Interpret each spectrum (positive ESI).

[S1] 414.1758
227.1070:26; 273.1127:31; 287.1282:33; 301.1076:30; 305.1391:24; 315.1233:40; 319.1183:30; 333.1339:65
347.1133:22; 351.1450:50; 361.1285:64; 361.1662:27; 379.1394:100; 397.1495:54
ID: Likely formula C19H24O9 ([M+NH4]+, ion C19H28NO9+). Confidence 0.99. tR 4.6 min.
Peak formulas, by exact mass: 397.1495: C19H25O9+; 379.1394: C19H23O8+; 361.1285: C19H21O7+; 351.1450: C18H23O7+; 347.1133: C18H19O7+; 333.1339: C18H21O6+; 319.1183: C17H19O6+; 315.1233: C18H19O5+; 305.1391: C17H21O5+; 301.1076: C17H17O5+; 287.1282: C17H19O4+; 273.1127: C16H17O4+; 227.1070: C15H15O2+

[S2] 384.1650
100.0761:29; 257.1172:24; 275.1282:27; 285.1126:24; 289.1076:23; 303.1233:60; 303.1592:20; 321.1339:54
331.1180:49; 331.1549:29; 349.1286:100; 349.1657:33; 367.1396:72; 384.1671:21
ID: Ion formula C18H26NO8+; adduct and structure open. Confidence 1.00. tR 4.6 min.
Peak formulas, by exact mass: 384.1671: C18H26NO8+ precursor; 367.1396: C18H23O8+; 349.1286: C18H21O7+; 331.1180: C18H19O6+; 321.1339: C17H21O6+; 303.1233: C17H19O5+; 289.1076: C16H17O5+; 285.1126: C17H17O4+; 275.1282: C16H19O4+; 257.1172: C16H17O3+

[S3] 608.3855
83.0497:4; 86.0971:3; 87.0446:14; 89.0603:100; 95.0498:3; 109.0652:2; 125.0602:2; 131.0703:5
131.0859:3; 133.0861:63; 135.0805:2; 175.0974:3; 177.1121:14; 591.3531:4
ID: C26H54O14, [M+NH4]+: HO-PEG13-OH or an isomer (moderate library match). O(CCOCCOCCOCCO)CCOCCOCCOCCOCCOCCOCCOCCOCCO. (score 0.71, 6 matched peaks). tR 4.6 min.
Peak formulas, by exact mass: 177.1121: C8H17O4+; 133.0861: C6H13O3+; 89.0603: C4H9O2+; 87.0446: C4H7O2+

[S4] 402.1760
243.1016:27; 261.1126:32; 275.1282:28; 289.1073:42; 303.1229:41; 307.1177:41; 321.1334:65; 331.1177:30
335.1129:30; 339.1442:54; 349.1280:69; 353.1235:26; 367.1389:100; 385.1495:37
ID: Likely formula C18H24O9 ([M+NH4]+, ion C18H28NO9+). Confidence 0.98. tR 4.6 min.
Peak formulas, by exact mass: 385.1495: C18H25O9+; 367.1389: C18H23O8+; 353.1235: C17H21O8+; 339.1442: C17H23O7+; 335.1129: C17H19O7+; 331.1177: C18H19O6+; 321.1334: C17H21O6+; 307.1177: C16H19O6+; 303.1229: C17H19O5+; 289.1073: C16H17O5+; 275.1282: C16H19O4+; 261.1126: C15H17O4+; 243.1016: C15H15O3+

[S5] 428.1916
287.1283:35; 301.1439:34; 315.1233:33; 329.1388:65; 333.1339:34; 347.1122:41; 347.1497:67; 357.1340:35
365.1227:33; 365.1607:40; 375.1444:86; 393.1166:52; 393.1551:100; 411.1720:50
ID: Likely formula C20H26O9 ([M+NH4]+, ion C20H30NO9+). Confidence 0.99. tR 4.7 min.
Peak formulas, by exact mass: 393.1551: C20H25O8+; 375.1444: C20H23O7+; 365.1607: C19H25O7+; 357.1340: C20H21O6+; 347.1497: C19H23O6+; 333.1339: C18H21O6+; 329.1388: C19H21O5+; 315.1233: C18H19O5+; 301.1439: C18H21O4+; 287.1283: C17H19O4+

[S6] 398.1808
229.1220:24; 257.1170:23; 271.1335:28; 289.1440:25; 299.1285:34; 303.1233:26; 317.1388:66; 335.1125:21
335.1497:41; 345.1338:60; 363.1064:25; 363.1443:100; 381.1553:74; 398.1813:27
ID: Likely formula C19H24O8 ([M+NH4]+, ion C19H28NO8+). Confidence 0.97. tR 4.7 min.
Peak formulas, by exact mass: 398.1813: C19H28NO8+ precursor; 381.1553: C19H25O8+; 363.1443: C19H23O7+; 345.1338: C19H21O6+; 335.1497: C18H23O6+; 335.1125: C17H19O7+; 317.1388: C18H21O5+; 303.1233: C17H19O5+; 299.1285: C18H19O4+; 289.1440: C17H21O4+; 271.1335: C17H19O3+

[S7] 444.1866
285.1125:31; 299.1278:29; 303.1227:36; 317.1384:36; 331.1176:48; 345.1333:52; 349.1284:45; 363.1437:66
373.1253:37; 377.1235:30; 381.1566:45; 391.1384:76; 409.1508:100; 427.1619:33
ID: Likely formula C20H26O10 ([M+NH4]+, ion C20H30NO10+). Confidence 0.99. tR 4.7 min.
Peak formulas, by exact mass: 427.1619: C20H27O10+; 409.1508: C20H25O9+; 381.1566: C19H25O8+; 377.1235: C19H21O8+; 349.1284: C18H21O7+; 345.1333: C19H21O6+; 331.1176: C18H19O6+; 317.1384: C18H21O5+; 303.1227: C17H19O5+; 299.1278: C18H19O4+; 285.1125: C17H17O4+

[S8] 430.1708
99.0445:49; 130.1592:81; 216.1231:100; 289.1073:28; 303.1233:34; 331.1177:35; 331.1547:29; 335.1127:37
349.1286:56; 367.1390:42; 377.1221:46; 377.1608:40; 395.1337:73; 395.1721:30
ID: Ion formula C19H28NO10+; adduct and structure open. Confidence 1.00. tR 4.7 min.
Peak formulas, by exact mass: 395.1337: C19H23O9+; 367.1390: C18H23O8+; 349.1286: C18H21O7+; 335.1127: C17H19O7+; 331.1177: C18H19O6+; 303.1233: C17H19O5+; 289.1073: C16H17O5+; 216.1231: C10H18NO4+; 99.0445: C5H7O2+

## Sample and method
Source given for the study: environmental samples
Mass spectrometer: Q Exactive
Preparation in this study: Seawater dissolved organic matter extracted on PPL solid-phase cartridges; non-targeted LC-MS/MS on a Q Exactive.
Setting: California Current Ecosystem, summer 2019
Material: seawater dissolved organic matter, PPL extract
Extract: PPL solid-phase extraction
Project: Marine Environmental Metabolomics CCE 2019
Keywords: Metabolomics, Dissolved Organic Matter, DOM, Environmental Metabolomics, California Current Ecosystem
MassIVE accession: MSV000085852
